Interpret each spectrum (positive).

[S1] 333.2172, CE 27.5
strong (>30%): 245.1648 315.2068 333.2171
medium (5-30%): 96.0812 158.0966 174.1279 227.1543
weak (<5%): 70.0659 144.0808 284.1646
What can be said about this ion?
Likely formula C19H28N2O3 ([M+H]+, ion C19H29N2O3+).
Peak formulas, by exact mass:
- 333.2171: C19H29N2O3+ precursor
- 315.2068: C19H27N2O2+ (loss of H2O)
- 284.1646: C18H22NO2+ (loss of CH7NO)
- 245.1648: C15H21N2O+ (loss of C4H8O2)
- 227.1543: C15H19N2+
- 174.1279: C12H16N+
- 158.0966: C11H12N+
- 144.0808: C10H10N+
- 96.0812: C6H10N+
- 70.0659: C4H8N+

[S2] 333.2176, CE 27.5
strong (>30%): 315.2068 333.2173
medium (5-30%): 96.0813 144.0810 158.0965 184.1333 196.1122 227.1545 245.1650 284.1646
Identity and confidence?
Likely formula C19H28N2O3 ([M+H]+, ion C19H29N2O3+).
Peak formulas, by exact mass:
- 333.2173: C19H29N2O3+ precursor
- 315.2068: C19H27N2O2+ (loss of H2O)
- 284.1646: C18H22NO2+ (loss of CH7NO)
- 245.1650: C15H21N2O+ (loss of C4H8O2)
- 227.1545: C15H19N2+
- 184.1333: C10H18NO2+
- 158.0965: C11H12N+
- 144.0810: C10H10N+
- 96.0813: C6H10N+

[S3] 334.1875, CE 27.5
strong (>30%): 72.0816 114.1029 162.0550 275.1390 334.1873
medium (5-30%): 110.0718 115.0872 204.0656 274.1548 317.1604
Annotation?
Tentative composition C16H24N5O3+.
Peak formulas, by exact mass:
- 334.1873: C16H24N5O3+ precursor
- 317.1604: C16H21N4O3+ (loss of NH3)
- 275.1390: C15H19N2O3+ (loss of CH5N3)
- 274.1548: C15H20N3O2+ (loss of CH4N2O)
- 204.0656: C11H10NO3+
- 162.0550: C9H8NO2+
- 115.0872: C5H11N2O+
- 114.1029: C5H12N3+
- 110.0718: C5H8N3+
- 72.0816: C4H10N+

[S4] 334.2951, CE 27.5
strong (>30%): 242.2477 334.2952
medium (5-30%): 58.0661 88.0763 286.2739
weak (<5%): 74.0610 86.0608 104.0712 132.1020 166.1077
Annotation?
Ion formula C18H40NO4+; adduct and structure open. Class: Organonitrogen compounds.
Peak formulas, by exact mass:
- 334.2952: C18H40NO4+ precursor
- 286.2739: C17H36NO2+ (loss of CH4O2)
- 242.2477: C15H32NO+ (loss of C3H8O3)
- 166.1077: C6H16NO4+
- 132.1020: C6H14NO2+
- 104.0712: C4H10NO2+
- 88.0763: C4H10NO+
- 86.0608: C4H8NO+
- 74.0610: C3H8NO+
- 58.0661: C3H8N+

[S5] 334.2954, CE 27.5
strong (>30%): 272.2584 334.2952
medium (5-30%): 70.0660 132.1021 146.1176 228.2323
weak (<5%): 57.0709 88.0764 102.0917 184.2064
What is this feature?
Ion formula C18H40NO4+; adduct and structure open. Class: Organonitrogen compounds.
Peak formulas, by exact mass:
- 334.2952: C18H40NO4+ precursor
- 272.2584: C16H34NO2+ (loss of C2H6O2)
- 228.2323: C14H30NO+
- 146.1176: C7H16NO2+
- 132.1021: C6H14NO2+
- 88.0764: C4H10NO+
- 70.0660: C4H8N+
- 57.0709: C4H9+

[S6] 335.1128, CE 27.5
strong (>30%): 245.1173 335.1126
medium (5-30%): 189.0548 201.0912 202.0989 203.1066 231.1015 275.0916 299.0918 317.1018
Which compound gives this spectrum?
Ion formula C17H19O7+; adduct and structure open.
Peak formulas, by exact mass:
- 335.1126: C17H19O7+ precursor
- 317.1018: C17H17O6+ (loss of H2O)
- 299.0918: C17H15O5+ (loss of 2 H2O)
- 275.0916: C15H15O5+ (loss of C2H4O2)
- 245.1173: C15H17O3+ (loss of C2H2O4)
- 231.1015: C14H15O3+
- 203.1066: C13H15O2+
- 202.0989: C13H14O2+•
- 201.0912: C13H13O2+
- 189.0548: C11H9O3+

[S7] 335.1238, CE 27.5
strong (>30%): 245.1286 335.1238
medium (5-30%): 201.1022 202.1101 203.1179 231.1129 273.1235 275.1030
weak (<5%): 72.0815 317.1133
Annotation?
Likely formula C16H18N2O6 ([M+H]+, ion C16H19N2O6+).
Peak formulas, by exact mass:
- 335.1238: C16H19N2O6+ precursor
- 317.1133: C16H17N2O5+ (loss of H2O)
- 275.1030: C14H15N2O4+ (loss of C2H4O2)
- 273.1235: C15H17N2O3+ (loss of CH2O3)
- 245.1286: C14H17N2O2+ (loss of C2H2O4)
- 231.1129: C13H15N2O2+
- 203.1179: C12H15N2O+
- 202.1101: C12H14N2O+•
- 201.1022: C12H13N2O+
- 72.0815: C4H10N+

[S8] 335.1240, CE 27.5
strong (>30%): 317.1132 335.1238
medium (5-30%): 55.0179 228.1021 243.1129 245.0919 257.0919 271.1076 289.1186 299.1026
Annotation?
Ion formula C16H19N2O6+; adduct and structure open.
Peak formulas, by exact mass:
- 335.1238: C16H19N2O6+ precursor
- 317.1132: C16H17N2O5+ (loss of H2O)
- 299.1026: C16H15N2O4+ (loss of 2 H2O)
- 289.1186: C15H17N2O4+ (loss of CH2O2)
- 271.1076: C15H15N2O3+ (loss of CH2O2 + H2O)
- 257.0919: C14H13N2O3+ (loss of C2H6O3)
- 245.0919: C13H13N2O3+ (loss of C3H6O3)
- 243.1129: C14H15N2O2+ (loss of C2H4O4)
- 228.1021: C14H14NO2+
- 55.0179: C3H3O+

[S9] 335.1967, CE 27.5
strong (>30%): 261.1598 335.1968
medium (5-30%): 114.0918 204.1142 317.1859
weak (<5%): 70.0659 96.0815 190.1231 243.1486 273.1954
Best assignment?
Likely formula C18H26N2O4 ([M+H]+, ion C18H27N2O4+).
Peak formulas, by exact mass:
- 335.1968: C18H27N2O4+ precursor
- 317.1859: C18H25N2O3+ (loss of H2O)
- 261.1598: C15H21N2O2+ (loss of C3H6O2)
- 190.1231: C12H16NO+
- 114.0918: C6H12NO+
- 96.0815: C6H10N+
- 70.0659: C4H8N+

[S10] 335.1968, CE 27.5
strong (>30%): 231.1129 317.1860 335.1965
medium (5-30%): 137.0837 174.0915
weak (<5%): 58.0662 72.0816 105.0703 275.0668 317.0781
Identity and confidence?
Likely formula C18H26N2O4 ([M+H]+, ion C18H27N2O4+).
Peak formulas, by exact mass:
- 335.1965: C18H27N2O4+ precursor
- 317.1860: C18H25N2O3+ (loss of H2O)
- 231.1129: C13H15N2O2+
- 174.0915: C11H12NO+
- 137.0837: C8H11NO+•

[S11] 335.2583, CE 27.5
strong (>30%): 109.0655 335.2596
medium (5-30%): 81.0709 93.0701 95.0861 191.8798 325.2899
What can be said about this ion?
Ion formula C21H35O3+; adduct and structure open.
Peak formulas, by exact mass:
- 335.2596: C21H35O3+ precursor
- 109.0655: C7H9O+
- 95.0861: C7H11+
- 93.0701: C7H9+
- 81.0709: C6H9+

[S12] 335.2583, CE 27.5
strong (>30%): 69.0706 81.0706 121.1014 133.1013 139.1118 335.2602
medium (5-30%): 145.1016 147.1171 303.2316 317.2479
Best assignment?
Ion formula C21H35O3+; adduct and structure open.
Peak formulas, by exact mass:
- 335.2602: C21H35O3+ precursor
- 317.2479: C21H33O2+ (loss of H2O)
- 303.2316: C20H31O2+ (loss of CH4O)
- 147.1171: C11H15+
- 145.1016: C11H13+
- 139.1118: C9H15O+
- 133.1013: C10H13+
- 121.1014: C9H13+
- 81.0706: C6H9+
- 69.0706: C5H9+

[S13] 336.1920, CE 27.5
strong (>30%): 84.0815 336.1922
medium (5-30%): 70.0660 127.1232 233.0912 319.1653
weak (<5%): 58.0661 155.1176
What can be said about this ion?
Likely formula C17H25N3O4 ([M+H]+, ion C17H26N3O4+). Class: Carboxylic acids and derivatives.
Peak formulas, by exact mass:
- 336.1922: C17H26N3O4+ precursor
- 319.1653: C17H23N2O4+ (loss of NH3)
- 127.1232: C7H15N2+
- 84.0815: C5H10N+
- 70.0660: C4H8N+
- 58.0661: C3H8N+
Ranked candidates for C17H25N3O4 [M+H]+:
- 12% NCCCN1CCCC1C(=O)NC(Cc1ccc(O)cc1)C(=O)O (in silico)
- 88% something else

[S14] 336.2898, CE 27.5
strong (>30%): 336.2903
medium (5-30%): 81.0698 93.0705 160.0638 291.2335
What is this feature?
Ion formula C21H38NO2+; adduct and structure open.
Peak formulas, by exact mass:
- 336.2903: C21H38NO2+ precursor
- 291.2335: C19H31O2+ (loss of C2H7N)
- 93.0705: C7H9+
- 81.0698: C6H9+

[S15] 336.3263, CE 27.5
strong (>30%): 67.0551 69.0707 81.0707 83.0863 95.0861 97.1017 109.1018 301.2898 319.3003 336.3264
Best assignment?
Ion formula C22H42NO+; adduct and structure open.
Peak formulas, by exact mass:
- 336.3264: C22H42NO+ precursor
- 319.3003: C22H39O+ (loss of NH3)
- 301.2898: C22H37+ (loss of H2O + NH3)
- 109.1018: C8H13+
- 97.1017: C7H13+
- 95.0861: C7H11+
- 83.0863: C6H11+
- 81.0707: C6H9+
- 69.0707: C5H9+
- 67.0551: C5H7+

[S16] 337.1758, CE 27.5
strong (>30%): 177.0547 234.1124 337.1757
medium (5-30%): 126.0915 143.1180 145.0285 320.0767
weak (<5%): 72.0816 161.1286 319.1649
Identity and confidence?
Likely formula C17H24N2O5 ([M+H]+, ion C17H25N2O5+).
Peak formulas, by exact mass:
- 337.1757: C17H25N2O5+ precursor
- 234.1124: C13H16NO3+
- 177.0547: C10H9O3+
- 145.0285: C9H5O2+
- 143.1180: C7H15N2O+
- 126.0915: C7H12NO+
- 72.0816: C4H10N+
Ranked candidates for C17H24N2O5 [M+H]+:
- 21% COc1cc(C=CC(=O)NCCCNCCCC(=O)O)ccc1O (in silico)
- 79% something else

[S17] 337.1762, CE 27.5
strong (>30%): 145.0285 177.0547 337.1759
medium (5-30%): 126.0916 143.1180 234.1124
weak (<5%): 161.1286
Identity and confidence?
Likely formula C17H24N2O5 ([M+H]+, ion C17H25N2O5+).
Peak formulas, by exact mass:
- 337.1759: C17H25N2O5+ precursor
- 234.1124: C13H16NO3+
- 177.0547: C10H9O3+
- 161.1286: C7H17N2O2+
- 145.0285: C9H5O2+
- 143.1180: C7H15N2O+
- 126.0916: C7H12NO+
Ranked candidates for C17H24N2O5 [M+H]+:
- 21% COc1cc(C=CC(=O)NCCCNCCCC(=O)O)ccc1O (in silico)
- 79% something else

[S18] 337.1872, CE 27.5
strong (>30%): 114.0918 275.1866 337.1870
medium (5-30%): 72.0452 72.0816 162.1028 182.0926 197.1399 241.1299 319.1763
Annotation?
Likely formula C16H24N4O4 ([M+H]+, ion C16H25N4O4+).
Peak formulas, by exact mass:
- 337.1870: C16H25N4O4+ precursor
- 319.1763: C16H23N4O3+ (loss of H2O)
- 275.1866: C15H23N4O+ (loss of CH2O3)
- 241.1299: C10H17N4O3+ (loss of C6H8O)
- 197.1399: C9H17N4O+
- 182.0926: C8H12N3O2+
- 162.1028: C9H12N3+
- 114.0918: C6H12NO+
- 72.0816: C4H10N+
- 72.0452: C3H6NO+

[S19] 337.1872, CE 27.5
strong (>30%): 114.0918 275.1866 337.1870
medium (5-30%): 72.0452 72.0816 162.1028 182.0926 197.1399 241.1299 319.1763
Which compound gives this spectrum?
Likely formula C16H24N4O4 ([M+H]+, ion C16H25N4O4+).
Peak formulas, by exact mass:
- 337.1870: C16H25N4O4+ precursor
- 319.1763: C16H23N4O3+ (loss of H2O)
- 275.1866: C15H23N4O+ (loss of CH2O3)
- 241.1299: C10H17N4O3+ (loss of C6H8O)
- 197.1399: C9H17N4O+
- 182.0926: C8H12N3O2+
- 162.1028: C9H12N3+
- 114.0918: C6H12NO+
- 72.0816: C4H10N+
- 72.0452: C3H6NO+

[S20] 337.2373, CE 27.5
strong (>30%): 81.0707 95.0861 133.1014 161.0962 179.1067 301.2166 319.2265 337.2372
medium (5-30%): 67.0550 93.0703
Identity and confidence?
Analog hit: FA 18:2;O3 | [M+H-H2O]+ | delta +26.0157 | +C2H2. (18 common, 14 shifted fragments) Ion formula C20H33O4+. The formula is firmer than the structure.
Peak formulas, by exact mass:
- 337.2372: C20H33O4+ precursor
- 319.2265: C20H31O3+ (loss of H2O)
- 301.2166: C20H29O2+ (loss of 2 H2O)
- 161.0962: C11H13O+
- 133.1014: C10H13+
- 95.0861: C7H11+
- 93.0703: C7H9+
- 81.0707: C6H9+
- 67.0550: C5H7+

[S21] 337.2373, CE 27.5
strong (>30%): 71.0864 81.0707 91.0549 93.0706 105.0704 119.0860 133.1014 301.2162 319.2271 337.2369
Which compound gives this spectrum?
Ion formula C20H33O4+; adduct and structure open.
Peak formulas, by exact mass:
- 337.2369: C20H33O4+ precursor
- 319.2271: C20H31O3+ (loss of H2O)
- 301.2162: C20H29O2+ (loss of 2 H2O)
- 133.1014: C10H13+
- 119.0860: C9H11+
- 105.0704: C8H9+
- 93.0706: C7H9+
- 91.0549: C7H7+
- 81.0707: C6H9+
- 71.0864: C5H11+
Ranked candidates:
- 6% Prostaglandin A1, CCCCCC(O)C=CC1C=CC(=O)C1CCCCCCC(=O)O as [M+H]+
- 4% 15-ketoprostaglandin F1alpha, CCCCCC(=O)C=CC1C(O)CC(O)C1CCCCCCC(=O)O as [M+H-H2O]+
- 90% something else

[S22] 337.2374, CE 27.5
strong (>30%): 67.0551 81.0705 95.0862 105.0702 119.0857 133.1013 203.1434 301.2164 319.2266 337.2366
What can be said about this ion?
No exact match. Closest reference: FA 18:2;O3 ([M+H-H2O]+ 311.2217), shifted by +26.0157 (+C2H2). 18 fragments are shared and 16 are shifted. That gives C20H33O4+. Probably C2H2 more (two carbons and a double bond); the site is not known. The link is tentative.
Peak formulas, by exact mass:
- 337.2366: C20H33O4+ precursor
- 319.2266: C20H31O3+ (loss of H2O)
- 301.2164: C20H29O2+ (loss of 2 H2O)
- 203.1434: C14H19O+
- 133.1013: C10H13+
- 119.0857: C9H11+
- 105.0702: C8H9+
- 95.0862: C7H11+
- 81.0705: C6H9+
- 67.0551: C5H7+

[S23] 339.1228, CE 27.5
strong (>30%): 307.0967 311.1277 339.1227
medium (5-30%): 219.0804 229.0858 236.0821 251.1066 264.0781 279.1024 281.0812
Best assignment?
Ion formula C20H19O5+; adduct and structure open.
Peak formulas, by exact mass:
- 339.1227: C20H19O5+ precursor
- 311.1277: C19H19O4+ (loss of CO)
- 307.0967: C19H15O4+ (loss of CH4O)
- 281.0812: C17H13O4+ (loss of C3H6O)
- 279.1024: C18H15O3+ (loss of C2H4O2)
- 264.0781: C17H12O3+•
- 251.1066: C17H15O2+ (loss of C3H4O3)
- 229.0858: C14H13O3+
- 219.0804: C16H11O+

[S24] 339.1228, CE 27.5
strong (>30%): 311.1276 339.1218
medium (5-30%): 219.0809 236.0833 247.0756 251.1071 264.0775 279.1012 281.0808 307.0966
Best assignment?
Ion formula C20H19O5+; adduct and structure open.
Peak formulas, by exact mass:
- 339.1218: C20H19O5+ precursor
- 311.1276: C19H19O4+ (loss of CO)
- 307.0966: C19H15O4+ (loss of CH4O)
- 281.0808: C17H13O4+ (loss of C3H6O)
- 279.1012: C18H15O3+ (loss of C2H4O2)
- 251.1071: C17H15O2+ (loss of C3H4O3)
- 247.0756: C17H11O2+ (loss of C3H8O3)
- 236.0833: C16H12O2+•
- 219.0809: C16H11O+

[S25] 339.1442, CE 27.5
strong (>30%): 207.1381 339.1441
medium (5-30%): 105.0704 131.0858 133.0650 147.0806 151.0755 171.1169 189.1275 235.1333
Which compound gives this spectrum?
Likely formula C17H22O7 ([M+H]+, ion C17H23O7+).
Peak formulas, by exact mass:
- 339.1441: C17H23O7+ precursor
- 235.1333: C14H19O3+
- 207.1381: C13H19O2+
- 189.1275: C13H17O+
- 171.1169: C13H15+
- 151.0755: C9H11O2+
- 147.0806: C10H11O+
- 133.0650: C9H9O+
- 131.0858: C10H11+
- 105.0704: C8H9+

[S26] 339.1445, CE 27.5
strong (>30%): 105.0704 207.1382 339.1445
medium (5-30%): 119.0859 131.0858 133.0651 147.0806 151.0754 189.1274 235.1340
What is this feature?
Likely formula C17H22O7 ([M+H]+, ion C17H23O7+).
Peak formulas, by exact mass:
- 339.1445: C17H23O7+ precursor
- 235.1340: C14H19O3+
- 207.1382: C13H19O2+
- 189.1274: C13H17O+
- 151.0754: C9H11O2+
- 147.0806: C10H11O+
- 133.0651: C9H9O+
- 131.0858: C10H11+
- 119.0859: C9H11+
- 105.0704: C8H9+

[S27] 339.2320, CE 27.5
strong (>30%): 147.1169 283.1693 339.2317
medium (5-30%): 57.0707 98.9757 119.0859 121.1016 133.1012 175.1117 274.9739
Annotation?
Ion formula C23H31O2+; adduct and structure open.
Peak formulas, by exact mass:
- 339.2317: C23H31O2+ precursor
- 283.1693: C19H23O2+ (loss of C4H8)
- 175.1117: C12H15O+
- 147.1169: C11H15+
- 133.1012: C10H13+
- 121.1016: C9H13+
- 119.0859: C9H11+
- 57.0707: C4H9+

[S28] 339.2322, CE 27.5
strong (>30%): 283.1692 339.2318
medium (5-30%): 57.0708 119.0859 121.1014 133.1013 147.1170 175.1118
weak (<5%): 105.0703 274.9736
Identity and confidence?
Ion formula C23H31O2+; adduct and structure open.
Peak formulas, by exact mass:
- 339.2318: C23H31O2+ precursor
- 283.1692: C19H23O2+ (loss of C4H8)
- 175.1118: C12H15O+
- 147.1170: C11H15+
- 133.1013: C10H13+
- 121.1014: C9H13+
- 119.0859: C9H11+
- 105.0703: C8H9+
- 57.0708: C4H9+

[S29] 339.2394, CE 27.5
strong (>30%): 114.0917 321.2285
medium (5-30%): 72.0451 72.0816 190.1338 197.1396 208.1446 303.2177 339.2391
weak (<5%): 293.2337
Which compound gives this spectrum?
Likely formula C17H30N4O3 ([M+H]+, ion C17H31N4O3+).
Peak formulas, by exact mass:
- 339.2391: C17H31N4O3+ precursor
- 321.2285: C17H29N4O2+ (loss of H2O)
- 303.2177: C17H27N4O+ (loss of 2 H2O)
- 293.2337: C16H29N4O+ (loss of CH2O2)
- 208.1446: C11H18N3O+
- 197.1396: C9H17N4O+
- 190.1338: C11H16N3+
- 114.0917: C6H12NO+
- 72.0816: C4H10N+
- 72.0451: C3H6NO+

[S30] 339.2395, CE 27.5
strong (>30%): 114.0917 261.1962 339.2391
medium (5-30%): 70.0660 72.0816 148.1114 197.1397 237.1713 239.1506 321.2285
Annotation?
Likely formula C17H30N4O3 ([M+H]+, ion C17H31N4O3+).
Peak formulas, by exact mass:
- 339.2391: C17H31N4O3+ precursor
- 321.2285: C17H29N4O2+ (loss of H2O)
- 261.1962: C16H25N2O+ (loss of CH6N2O2)
- 239.1506: C11H19N4O2+
- 237.1713: C12H21N4O+
- 197.1397: C9H17N4O+
- 148.1114: C10H14N+
- 114.0917: C6H12NO+
- 72.0816: C4H10N+
- 70.0660: C4H8N+
Ranked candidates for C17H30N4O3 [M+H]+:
- 13% CC(=O)NCCCCN1CC(C(CCC=C(C)C)C(=O)O)N=C1N (in silico)
- 87% something else

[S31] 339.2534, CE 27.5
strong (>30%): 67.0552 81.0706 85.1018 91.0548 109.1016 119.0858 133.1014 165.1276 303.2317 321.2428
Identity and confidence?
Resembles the [M+H-H2O]+ spectrum of FA 18:2;O3 (m/z 311.2217); the precursor differs by +C2H4. (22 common, 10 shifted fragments) Ion formula C20H35O4+. The link is tentative.
Peak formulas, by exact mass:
- 321.2428: C20H33O3+ (loss of H2O)
- 303.2317: C20H31O2+ (loss of 2 H2O)
- 165.1276: C11H17O+
- 133.1014: C10H13+
- 119.0858: C9H11+
- 109.1016: C8H13+
- 91.0548: C7H7+
- 81.0706: C6H9+
- 67.0552: C5H7+

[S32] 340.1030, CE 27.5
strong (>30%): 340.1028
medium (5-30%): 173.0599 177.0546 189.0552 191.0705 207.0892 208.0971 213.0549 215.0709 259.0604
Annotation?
Likely formula C15H17NO8 ([M+H]+, ion C15H18NO8+).
Peak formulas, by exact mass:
- 340.1028: C15H18NO8+ precursor
- 259.0604: C14H11O5+ (loss of CH7NO3)
- 215.0709: C13H11O3+
- 213.0549: C13H9O3+
- 208.0971: C11H14NO3+
- 207.0892: C11H13NO3+•
- 191.0705: C11H11O3+
- 189.0552: C11H9O3+
- 177.0546: C10H9O3+
- 173.0599: C11H9O2+

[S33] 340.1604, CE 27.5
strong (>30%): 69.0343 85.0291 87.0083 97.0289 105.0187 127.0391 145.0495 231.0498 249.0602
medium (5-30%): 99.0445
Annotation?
Likely formula C13H22O9 ([M+NH4]+, ion C13H26NO9+).
Peak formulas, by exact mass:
- 145.0495: C6H9O4+
- 127.0391: C6H7O3+
- 105.0187: C3H5O4+
- 99.0445: C5H7O2+
- 97.0289: C5H5O2+
- 87.0083: C3H3O3+
- 85.0291: C4H5O2+
- 69.0343: C4H5O+
Ranked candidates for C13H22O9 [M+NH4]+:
- 11% CCCCOC1OC(COC(=O)CC(=O)O)C(O)C(O)C1O (in silico)
- 3% CC(C)COC1OC(COC(=O)CC(=O)O)C(O)C(O)C1O (in silico)
- 86% something else

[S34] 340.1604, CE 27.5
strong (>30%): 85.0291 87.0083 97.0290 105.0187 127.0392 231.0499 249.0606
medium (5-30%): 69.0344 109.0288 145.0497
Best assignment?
Likely formula C13H22O9 ([M+NH4]+, ion C13H26NO9+).
Peak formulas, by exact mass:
- 145.0497: C6H9O4+
- 127.0392: C6H7O3+
- 109.0288: C6H5O2+
- 105.0187: C3H5O4+
- 97.0290: C5H5O2+
- 87.0083: C3H3O3+
- 85.0291: C4H5O2+
- 69.0344: C4H5O+
Ranked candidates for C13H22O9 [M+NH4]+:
- 11% CCCCOC1OC(COC(=O)CC(=O)O)C(O)C(O)C1O (in silico)
- 3% CC(C)COC1OC(COC(=O)CC(=O)O)C(O)C(O)C1O (in silico)
- 86% something else

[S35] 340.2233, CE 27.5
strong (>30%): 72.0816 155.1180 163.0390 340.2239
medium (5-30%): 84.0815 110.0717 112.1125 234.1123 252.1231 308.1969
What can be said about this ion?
Likely formula C17H29N3O4 ([M+H]+, ion C17H30N3O4+).
Peak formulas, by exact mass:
- 340.2239: C17H30N3O4+ precursor
- 308.1969: C16H26N3O3+ (loss of CH4O)
- 252.1231: C13H18NO4+ (loss of C4H12N2)
- 163.0390: C9H7O3+
- 155.1180: C8H15N2O+
- 112.1125: C7H14N+
- 110.0717: C5H8N3+
- 84.0815: C5H10N+
- 72.0816: C4H10N+

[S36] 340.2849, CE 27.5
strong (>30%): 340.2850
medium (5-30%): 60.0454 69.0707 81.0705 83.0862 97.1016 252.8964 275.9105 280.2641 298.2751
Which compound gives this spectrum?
Ion formula C20H38NO3+; adduct and structure open.
Peak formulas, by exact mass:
- 340.2850: C20H38NO3+ precursor
- 298.2751: C18H36NO2+ (loss of C2H2O)
- 280.2641: C18H34NO+ (loss of C2H4O2)
- 97.1016: C7H13+
- 83.0862: C6H11+
- 81.0705: C6H9+
- 69.0707: C5H9+
- 60.0454: C2H6NO+

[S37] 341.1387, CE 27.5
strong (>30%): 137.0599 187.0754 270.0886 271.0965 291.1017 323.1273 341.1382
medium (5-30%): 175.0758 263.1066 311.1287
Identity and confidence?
Ion formula C20H21O5+; adduct and structure open.
Peak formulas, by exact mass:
- 341.1382: C20H21O5+ precursor
- 323.1273: C20H19O4+ (loss of H2O)
- 311.1287: C19H19O4+ (loss of CH2O)
- 291.1017: C19H15O3+ (loss of CH6O2)
- 271.0965: C16H15O4+ (loss of C4H6O)
- 270.0886: C16H14O4+•
- 263.1066: C18H15O2+ (loss of C2H6O3)
- 187.0754: C12H11O2+
- 175.0758: C11H11O2+
- 137.0599: C8H9O2+

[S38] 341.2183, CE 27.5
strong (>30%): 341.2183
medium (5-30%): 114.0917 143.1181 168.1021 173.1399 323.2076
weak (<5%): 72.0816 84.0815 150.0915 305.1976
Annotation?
Likely formula C16H28N4O4 ([M+H]+, ion C16H29N4O4+).
Peak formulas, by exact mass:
- 341.2183: C16H29N4O4+ precursor
- 323.2076: C16H27N4O3+ (loss of H2O)
- 305.1976: C16H25N4O2+ (loss of 2 H2O)
- 173.1399: C7H17N4O+
- 168.1021: C9H14NO2+
- 150.0915: C9H12NO+
- 143.1181: C7H15N2O+
- 114.0917: C6H12NO+
- 84.0815: C5H10N+
- 72.0816: C4H10N+

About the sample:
Study organism: Selaginella moellendorffii
Acquired on: Q Exactive
Dataset: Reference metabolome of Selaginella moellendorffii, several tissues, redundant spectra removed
